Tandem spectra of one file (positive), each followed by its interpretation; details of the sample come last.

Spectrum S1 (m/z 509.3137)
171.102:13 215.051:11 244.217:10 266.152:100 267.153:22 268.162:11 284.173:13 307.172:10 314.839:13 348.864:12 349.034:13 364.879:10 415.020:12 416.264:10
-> Ion formula C32H42N2NaO2+; adduct and structure open. This ion alone may not settle the call. RT = 5.4 min

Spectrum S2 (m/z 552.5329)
250.257:19 252.266:27[C17H34N+] 264.267:100[C18H34N+] 265.271:18 268.824:15 278.283:32[C19H36N+] 282.279:26[C18H36NO+] 341.312:16 377.054:20 411.386:38[C26H51O3+ (C9H19N lost)] 412.382:18[C25H50NO3+ (C10H20 lost)] 434.355:14 532.557:14 550.626:52
-> Cer 35:1;O2, C35H69NO3, [M+H]+; ceramide by its class-specific fragments. RT = 9.4 min

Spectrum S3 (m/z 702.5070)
109.095:9 144.000:9 182.187:9 184.072:100[C5H15NO4P+] 232.213:9 269.095:9 561.487:47[C36H65O4+ (C2H8NO4P lost)] 562.484:13[C35H64NO4+ (C3H9O4P lost)] 563.500:19 564.501:9 605.548:10 606.550:14[C38H72NO4+ (HO4P lost)] 609.864:13 698.998:9
-> Ion formula C38H73NO8P+; adduct and structure open. Class: Glycerophospholipids. RT = 9.5 min

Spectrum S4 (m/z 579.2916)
129.108:3 133.084:2 149.023:3 177.071:3 177.126:3 208.129:2 245.077:4 301.140:100[C16H22NaO4+] 302.144:20 304.107:2 319.154:3 362.948:2 376.185:3 383.196:3
-> Ion formula C32H44NaO8+; adduct and structure open. RT = 7.3 min

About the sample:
Species named by the depositors: Homo sapiens
Mass spectrometer: maXis
Preparation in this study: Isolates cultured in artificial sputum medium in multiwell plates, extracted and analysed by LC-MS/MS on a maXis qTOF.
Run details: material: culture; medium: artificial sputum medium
Title: CF Strains ASM Media
Accession: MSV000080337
